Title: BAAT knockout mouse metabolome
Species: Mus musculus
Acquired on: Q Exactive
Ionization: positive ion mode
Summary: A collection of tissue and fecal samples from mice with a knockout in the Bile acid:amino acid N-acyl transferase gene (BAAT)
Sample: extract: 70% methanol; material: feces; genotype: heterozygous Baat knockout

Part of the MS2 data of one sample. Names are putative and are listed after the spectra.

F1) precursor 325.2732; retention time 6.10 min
Vs (above 50% of base peak): [121.1011 [C9H13+], 109.1011 [C8H13+], 95.0854 [C7H11+], 83.0854 [C6H11+], 81.0698 [C6H9+], 69.0698 [C5H9+]]
S (20-50%): [307.2621 [C20H35O2+ (H2O lost)], 135.1164 [C10H15+], 123.1167 [C9H15+], 107.0853 [C8H11+], 97.1011 [C7H13+], 93.0698 [C7H9+], 67.0542 [C5H7+], 57.0701 [C4H9+], 55.0545 [C4H7+]]
M (5-20%): [271.2409, 251.1991, 215.1788, 181.1220 [C11H17O2+], 165.1640, 163.1118 [C11H15O+], 159.1164, 151.1481 [C11H19+], 149.1322 [C11H17+], 147.1166, 137.1322 [C10H17+], 133.1009, 119.0856, 111.1165 [C8H15+], 111.0804 [C7H11O+], 109.0646, 105.0698, 91.0539 [C7H7+], 85.0645 [C5H9O+], 79.0541 [C6H7+], 71.0489 [C4H7O+]]
F2) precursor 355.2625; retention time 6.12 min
Vs (above 50% of base peak): [355.2623 [precursor], 309.2571 [C23H33+ (CH2O2 lost)], 145.1010 [C11H13+]]
S (20-50%): [149.1323 [C11H17+]]
M (5-20%): [337.2520 [C24H33O+ (H2O lost)], 227.1790 [C17H23+], 213.1635 [C16H21+], 201.1638 [C15H21+], 199.1478 [C15H19+], 185.1326 [C14H17+], 161.1321 [C12H17+], 159.1167 [C12H15+], 157.1010 [C12H13+], 147.1167 [C11H15+], 133.1010 [C10H13+], 131.0854 [C10H11+], 121.1010 [C9H13+], 119.0854 [C9H11+], 109.1011 [C8H13+], 107.0855 [C8H11+], 105.0697 [C8H9+], 95.0854 [C7H11+], 93.0698 [C7H9+], 83.0854 [C6H11+], 81.0698 [C6H9+], 79.0541 [C6H7+], 67.0542 [C5H7+], 55.0544 [C4H7+]]
W (below 5%): [245.1535 [C16H21O2+], 215.1796 [C16H23+], 173.1324 [C13H17+], 171.1165 [C13H15+], 163.1477 [C12H19+], 143.0851 [C11H11+], 135.1163 [C10H15+], 69.0698 [C5H9+]]
F3) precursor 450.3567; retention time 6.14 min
Vs (above 50% of base peak): [415.3191 [C27H43O3+ (H2O + NH3 lost)], 397.3093 [C27H41O2+ (2 H2O + NH3 lost)]]
M (5-20%): [379.2973, 355.2613, 255.2105, 241.1939 [C18H25+], 227.1796 [C17H23+], 213.1631 [C16H21+], 199.1477 [C15H19+], 171.1162 [C13H15+], 159.1165 [C12H15+], 157.1010 [C12H13+], 147.1169 [C11H15+], 145.1011 [C11H13+], 143.0853 [C11H11+], 133.1010 [C10H13+], 131.0853 [C10H11+], 121.1009 [C9H13+], 119.0853 [C9H11+], 109.1010 [C8H13+], 107.0853 [C8H11+], 105.0697 [C8H9+], 97.1008 [C7H13+], 95.0853 [C7H11+], 93.0697 [C7H9+], 81.0698 [C6H9+], 79.0540 [C6H7+], 69.0698 [C5H9+], 67.0542 [C5H7+], 55.0544 [C4H7+]]
W (below 5%): [304.8984, 173.1324 [C13H17+], 161.1329 [C12H17+], 135.1163 [C10H15+], 123.1165 [C9H15+], 97.0644 [C6H9O+]]
F4) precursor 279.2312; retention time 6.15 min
Vs (above 50% of base peak): [279.2314 [precursor], 95.0854 [C7H11+], 81.0698 [C6H9+], 67.0542 [C5H7+]]
S (20-50%): [109.1011 [C8H13+], 93.0698 [C7H9+], 79.0541 [C6H7+], 69.0699 [C5H9+], 55.0544 [C4H7+]]
M (5-20%): [261.2207 [C18H29O+ (H2O lost)], 243.2103 [C18H27+ (2 H2O lost)], 173.1317, 161.1323 [C12H17+], 149.1322 [C11H17+], 147.1165 [C11H15+], 145.1010 [C11H13+], 137.1324 [C10H17+], 135.1167 [C10H15+], 133.1011 [C10H13+], 131.0853 [C10H11+], 123.1166 [C9H15+], 121.1011 [C9H13+], 119.0854 [C9H11+], 107.0853 [C8H11+], 105.0699 [C8H9+], 97.1010 [C7H13+], 97.0645 [C6H9O+], 85.0645 [C5H9O+], 83.0854 [C6H11+], 71.0492 [C4H7O+], 57.0701 [C4H9+]]
W (below 5%): [219.0564, 165.1270, 113.0957, 111.0800 [C7H11O+], 99.0802 [C6H11O+]]
F5) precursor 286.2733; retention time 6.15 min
Vs (above 50% of base peak): [286.2735 [precursor]]
S (20-50%): [256.2630 [C16H34NO+ (CH2O lost)]]
M (5-20%): [268.2628 [C17H34NO+ (H2O lost)], 240.2679 [C16H34N+ (CH2O2 lost)], 95.0854 [C7H11+], 86.0600 [C4H8NO+], 83.0853 [C6H11+], 81.0698 [C6H9+], 71.0855 [C5H11+], 69.0698 [C5H9+], 67.0542 [C5H7+], 60.0445 [C2H6NO+], 57.0700 [C4H9+], 56.0497 [C3H6N+], 55.0544 [C4H7+]]
W (below 5%): [250.2520 [C17H32N+ (2 H2O lost)], 238.2528 [C16H32N+ (CH4O2 lost)], 226.2531 [C15H32N+ (C2H4O2 lost)], 135.1163 [C10H15+], 123.1167 [C9H15+], 121.1007 [C9H13+], 111.1164 [C8H15+], 109.1013 [C8H13+], 97.1010 [C7H13+], 97.0648 [C6H9O+], 96.0886, 93.0698 [C7H9+], 91.0606, 85.1010 [C6H13+], 83.0489 [C5H7O+], 82.0653 [C5H8N+], 79.0540 [C6H7+], 72.0443 [C3H6NO+], 71.0489 [C4H7O+], 70.0650 [C4H8N+], 58.0654 [C3H8N+]]
F6) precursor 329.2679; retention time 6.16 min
Vs (above 50% of base peak): [279.2314 [C18H31O2+ (CH6O2 lost)], 95.0854 [C7H11+], 81.0698 [C6H9+], 67.0543 [C5H7+]]
S (20-50%): [293.2468 [C19H33O2+ (2 H2O lost)], 261.2206 [C18H29O+ (CH8O3 lost)], 123.1168 [C9H15+], 121.1009 [C9H13+], 109.1010 [C8H13+], 107.0854 [C8H11+], 98.9841, 93.0697 [C7H9+], 79.0540 [C6H7+], 69.0699 [C5H9+], 55.0544 [C4H7+]]
M (5-20%): [311.2574 [C19H35O3+ (H2O lost)], 297.2417 [C18H33O3+ (CH4O lost)], 293.2108, 243.2096 [C18H27+ (CH10O4 lost)], 159.1169 [C12H15+], 149.1322 [C11H17+], 147.1166 [C11H15+], 145.1010 [C11H13+], 137.1326 [C10H17+], 135.1165 [C10H15+], 133.1013 [C10H13+], 131.0857 [C10H11+], 119.0851 [C9H11+], 113.0959 [C7H13O+], 105.0695 [C8H9+], 97.1013 [C7H13+], 97.0646 [C6H9O+], 85.1010 [C6H13+], 85.0647 [C5H9O+], 83.0854 [C6H11+], 71.0855 [C5H11+]]
F7) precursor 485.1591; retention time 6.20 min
Vs (above 50% of base peak): [391.1161 [C23H19O6+ (C6H6O lost)], 379.1175 [C22H19O6+], 195.0288 [C9H7O5+], 107.0491 [C7H7O+]]
S (20-50%): [313.2728, 297.0756 [C17H13O5+], 285.0747 [C16H13O5+], 183.0289 [C8H7O5+], 177.0176 [C9H5O4+], 165.0183 [C8H5O4+], 109.0285 [C6H5O2+]]
M (5-20%): [485.1605 [precursor], 289.0696 [C15H13O6+], 273.0742, 271.0596 [C15H11O5+], 253.0492 [C15H9O4+], 228.0470, 155.0095, 153.0182 [C7H5O4+], 149.0952 [C10H13O+], 147.0443 [C9H7O2+], 121.0647 [C8H9O+], 119.0852 [C9H11+], 107.0859 [C8H11+], 98.9841, 95.0854 [C7H11+], 95.0490 [C6H7O+], 93.0695 [C7H9+], 91.0677, 81.0697 [C6H9+], 81.0334 [C5H5O+], 79.0541 [C6H7+], 71.0854 [C5H11+], 69.0698 [C5H9+], 67.0541 [C5H7+], 57.0700 [C4H9+]]
F8) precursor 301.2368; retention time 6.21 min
Vs (above 50% of base peak): [283.2822, 282.2787, 251.2001 [C16H27O2+ (CH6O2 lost)], 95.0854 [C7H11+], 81.0698 [C6H9+], 67.0542 [C5H7+]]
S (20-50%): [269.2106 [C16H29O3+ (CH4O lost)], 233.1898 [C16H25O+ (CH8O3 lost)], 109.1011 [C8H13+], 97.1011 [C7H13+], 93.0698 [C7H9+], 83.0855 [C6H11+], 79.0541 [C6H7+], 69.0698 [C5H9+], 55.0544 [C4H7+]]
M (5-20%): [253.2714, 252.2689, 215.1788 [C16H23+ (CH10O4 lost)], 159.1168 [C12H15+], 149.1325 [C11H17+], 145.1013 [C11H13+], 135.1167 [C10H15+], 133.1008 [C10H13+], 131.0853 [C10H11+], 125.0959 [C8H13O+], 123.1167 [C9H15+], 121.1011 [C9H13+], 119.0856 [C9H11+], 107.0854 [C8H11+], 97.0646 [C6H9O+], 83.0490 [C5H7O+], 82.0650, 57.0700 [C4H9+], 56.0497]
W (below 5%): [71.0491 [C4H7O+], 57.0336 [C3H5O+]]
F9) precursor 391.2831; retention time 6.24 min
Vs (above 50% of base peak): [373.2733 [C24H37O3+ (H2O lost)], 355.2622 [C24H35O2+ (2 H2O lost)], 309.2572 [C23H33+ (CH6O4 lost)], 145.1011 [C11H13+]]
S (20-50%): [337.2520 [C24H33O+ (3 H2O lost)], 199.1479 [C15H19+], 149.1322 [C11H17+], 107.0856 [C8H11+], 105.0698 [C8H9+], 93.0697 [C7H9+], 81.0698 [C6H9+]]
M (5-20%): [327.2665, 319.2422 [C24H31+ (H8O4 lost)], 227.1790 [C17H23+], 215.1793 [C16H23+], 213.1629 [C16H21+], 201.1630 [C15H21+], 173.1322 [C13H17+], 171.1165 [C13H15+], 161.1322 [C12H17+], 159.1167 [C12H15+], 157.1014 [C12H13+], 147.1168 [C11H15+], 143.0855 [C11H11+], 135.1166 [C10H15+], 133.1011 [C10H13+], 131.0854 [C10H11+], 121.1010 [C9H13+], 119.0854 [C9H11+], 109.1011 [C8H13+], 95.0855 [C7H11+], 91.0540 [C7H7+], 79.0541 [C6H7+], 69.0698 [C5H9+], 67.0542 [C5H7+], 55.0545 [C4H7+]]
F10) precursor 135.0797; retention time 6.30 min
Vs (above 50% of base peak): [107.0855 [C8H11+ (CO lost)]]
M (5-20%): [135.0806 [precursor], 119.0604, 109.0648 [C7H9O+ (C2H2 lost)], 105.0698 [C8H9+ (CH2O lost)], 79.0543 [C6H7+ (C3H4O lost)]]
W (below 5%): [107.0489]
F11) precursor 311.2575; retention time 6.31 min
Vs (above 50% of base peak): [95.0855 [C7H11+], 81.0698 [C6H9+], 67.0543 [C5H7+]]
S (20-50%): [279.2318 [C18H31O2+ (CH4O lost)], 121.1013 [C9H13+], 109.1011 [C8H13+], 107.0855 [C8H11+], 93.0698 [C7H9+], 79.0541 [C6H7+], 69.0699 [C5H9+], 55.0545 [C4H7+]]
M (5-20%): [311.2569 [precursor], 293.2103, 261.2194, 243.2106 [C18H27+ (CH8O3 lost)], 179.1431 [C12H19O+], 165.1275 [C11H17O+], 161.1324 [C12H17+], 159.1172 [C12H15+], 147.1168 [C11H15+], 145.1009 [C11H13+], 137.1326 [C10H17+], 135.1163 [C10H15+], 133.1012 [C10H13+], 131.0852 [C10H11+], 123.1167 [C9H15+], 119.0854 [C9H11+], 113.0957 [C7H13O+], 111.0803 [C7H11O+], 105.0698 [C8H9+], 97.1012 [C7H13+], 97.0647 [C6H9O+], 85.0646 [C5H9O+], 83.0854 [C6H11+], 71.0490 [C4H7O+], 57.0700 [C4H9+]]
F12) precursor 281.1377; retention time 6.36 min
Vs (above 50% of base peak): [135.0803 [C9H11O+], 107.0854 [C8H11+], 69.0335 [C4H5O+]]
S (20-50%): [57.0337 [C3H5O+]]
M (5-20%): [147.0652 [C6H11O4+], 129.0545 [C6H9O3+], 119.0855 [C9H11+], 111.0440 [C6H7O2+], 105.0696 [C8H9+], 95.0854 [C7H11+], 91.0388 [C3H7O3+], 85.0283 [C4H5O2+], 83.0854 [C6H11+], 83.0489 [C5H7O+], 81.0698 [C6H9+], 81.0334 [C5H5O+], 79.0541 [C6H7+], 69.0697 [C5H9+], 67.0541 [C5H7+], 61.0285 [C2H5O2+], 55.0544 [C4H7+]]
W (below 5%): [263.2358, 121.1009, 119.0603, 109.1010, 109.0648 [C7H9O+], 99.0441 [C5H7O2+], 97.1010, 93.0697, 87.0439, 73.0283, 71.0489, 57.0700, 55.0181]
F13) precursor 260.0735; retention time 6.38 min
Vs (above 50% of base peak): [228.0473 [C13H10NOS+ (CH4O lost)]]
S (20-50%): [260.0735 [precursor]]
M (5-20%): [245.0496, 200.0525 [C12H10NS+ (C2H4O2 lost)], 195.0680 [C13H9NO+•], 194.0599 [C13H8NO+ (CH6OS lost)], 183.0679, 159.0255 [C10H7S+], 115.0540 [C9H7+]]
W (below 5%): [202.0319 [C11H8NOS+ (C3H6O lost)], 201.0367, 184.0749, 169.0518, 167.0738, 130.0283]
F14) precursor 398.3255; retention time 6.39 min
Vs (above 50% of base peak): [85.0283 [C4H5O2+]]
S (20-50%): [398.3252 [precursor]]
M (5-20%): [119.0853 [C9H11+], 60.0809 [C3H10N+]]
W (below 5%): [120.0891, 95.0855, 67.0545, 57.0339]
F15) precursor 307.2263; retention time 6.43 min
Vs (above 50% of base peak): [307.2274 [precursor], 105.0698 [C8H9+], 95.0854 [C7H11+], 93.0698 [C7H9+], 81.0698 [C6H9+], 79.0541 [C6H7+], 67.0542 [C5H7+]]
S (20-50%): [275.2002 [C18H27O2+ (CH4O lost)], 145.1011 [C11H13+], 133.1011 [C10H13+], 131.0854 [C10H11+], 123.0804 [C8H11O+], 121.1010 [C9H13+], 119.0854 [C9H11+], 109.0648 [C7H9O+], 107.0854 [C8H11+], 97.0647 [C6H9O+], 95.0489 [C6H7O+], 71.0492 [C4H7O+], 69.0698 [C5H9+], 55.0544 [C4H7+]]
M (5-20%): [289.2142, 257.1901 [C18H25O+ (CH6O2 lost)], 161.1322 [C12H17+], 159.1164 [C12H15+], 149.0958 [C10H13O+], 147.1166 [C11H15+], 137.0962 [C9H13O+], 135.1167 [C10H15+], 123.1167 [C9H15+], 117.0698 [C9H9+], 111.0805 [C7H11O+], 109.1009 [C8H13+], 91.0629, 83.0854 [C6H11+], 83.0490 [C5H7O+]]
F16) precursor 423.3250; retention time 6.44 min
Vs (above 50% of base peak): [149.0961 [C10H13O+]]
S (20-50%): [423.3223 [precursor], 189.1268 [C13H17O+], 145.1011 [C11H13+], 133.1010 [C10H13+], 121.1013 [C9H13+], 119.0858 [C9H11+], 109.1010 [C8H13+], 107.0853 [C8H11+], 105.0698 [C8H9+], 95.0853 [C7H11+], 93.0698 [C7H9+], 81.0699 [C6H9+]]
M (5-20%): [405.3116, 201.1632 [C15H21+], 189.1637 [C14H21+], 187.1481 [C14H19+], 177.1634 [C13H21+], 175.1478 [C13H19+], 175.1116 [C12H15O+], 173.1321 [C13H17+], 171.1167 [C13H15+], 161.1325 [C12H17+], 159.1167 [C12H15+], 157.1015 [C12H13+], 149.1322 [C11H17+], 147.1164 [C11H15+], 135.1168 [C10H15+], 131.0855 [C10H11+], 97.0648 [C6H9O+], 91.0636, 85.0283 [C4H5O2+], 79.0540 [C6H7+], 69.0699 [C5H9+], 67.0543 [C5H7+], 55.0543 [C4H7+]]
F17) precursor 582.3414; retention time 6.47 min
Vs (above 50% of base peak): [192.0653 [C10H10NO3+], 146.0599 [C9H8NO+]]
M (5-20%): [355.2622 [C24H35O2+], 174.0548 [C10H8NO2+]]
F18) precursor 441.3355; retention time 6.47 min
Vs (above 50% of base peak): [149.0961 [C10H13O+], 107.0853 [C8H11+], 95.0854 [C7H11+]]
S (20-50%): [441.3383 [precursor], 423.3269 [C29H43O2+ (H2O lost)], 201.1638 [C15H21+], 189.1272 [C13H17O+], 187.1479 [C14H19+], 161.1322 [C12H17+], 159.1163 [C12H15+], 155.0098, 147.1169 [C11H15+], 145.1013 [C11H13+], 133.1011 [C10H13+], 121.1012 [C9H13+], 119.0853 [C9H11+], 109.1012 [C8H13+], 105.0699 [C8H9+], 93.0698 [C7H9+], 91.0542 [C7H7+], 81.0697 [C6H9+], 69.0699 [C5H9+], 67.0543 [C5H7+]]
M (5-20%): [219.1377 [C14H19O2+], 189.1637 [C14H21+], 175.1480 [C13H19+], 175.1119 [C12H15O+], 173.1326 [C13H17+], 163.1482 [C12H19+], 157.1012 [C12H13+], 149.1324 [C11H17+], 131.0854 [C10H11+], 98.9840, 97.0649 [C6H9O+], 79.0542 [C6H7+], 55.0543 [C4H7+]]

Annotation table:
F1 (325.2732): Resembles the [M+H]+ spectrum of FA 16:1 (m/z 255.2319); the precursor differs by +C4H6O. Formula C20H36O3, [M+H]+. The link is tentative.
F2 (355.2625): Composition C24H35O2+; not identified further. Class: Steroids and steroid derivatives. Possibly formed in the source. Confidence 1.00.
F3 (450.3567): Composition C27H48NO4+; not identified further. Class: Steroids and steroid derivatives.
F4 (279.2312): Composition C18H31O2+; not identified further.
F5 (286.2733): Composition C17H36NO2+; not identified further. Class: Organooxygen compounds.
F6 (329.2679): Ion C19H37O4+, likely [M+H]+ of C19H36O4; structure open.
F7 (485.1591): Ion C29H25O7+, likely [M+H]+ of C29H24O7; structure open. Class: Diarylheptanoids.
F8 (301.2368): Ion C17H33O4+, likely [M+H]+ of C17H32O4; structure open.
Ranked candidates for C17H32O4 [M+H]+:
30% methyl 16-hydroxy-9-oxohexadecanoate, COC(=O)CCCCCCCC(=O)CCCCCCCO
70% not listed
F9 (391.2831): Composition C24H39O4+; not identified further.
F10 (135.0797): Composition C9H11O+; not identified further. Class: Benzene and substituted derivatives. Possibly formed in the source. Confidence 1.00.
F11 (311.2575): Composition C19H35O3+; not identified further. Class: Fatty Acyls. Confidence 1.00.
F12 (281.1377): Composition C15H21O5+; not identified further. Confidence 1.00.
Ranked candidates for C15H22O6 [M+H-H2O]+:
27% Cc1ccc(C2OC(CO)C(O)C(C(O)CO)O2)cc1C
9% Cc1ccc(C2OCC(O)C(C(O)C(O)CO)O2)cc1C
7% Cc1ccc(C2OCC(O)C(C(O)C(O)CO)O2)c(C)c1
57% not listed
F13 (260.0735): Composition C14H14NO2S+; not identified further. Confidence 0.99.
F14 (398.3255): Fragments are those of a acylcarnitine. Mass fits CAR 16:1, C23H43NO4, as [M+H]+.
F15 (307.2263): Ion C19H31O3+, likely [M+H]+ of C19H30O3; structure open.
F16 (423.3250): Composition C29H43O2+; not identified further. Class: Prenol lipids. Confidence 0.99. Possibly an in-source product of F18.
F17 (582.3414): Ion C34H48NO7+, likely [M+H]+ of C34H47NO7; structure open. Class: Steroids and steroid derivatives.
Ranked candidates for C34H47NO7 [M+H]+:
17% CC(CCC(=O)O)C1CCC2C3C(O)CC4CC(OC(=O)CC5C(=O)Nc6ccccc65)CCC4(C)C3CC(O)C12C (in silico)
83% not listed
F18 (441.3355): Composition C29H45O3+; not identified further.
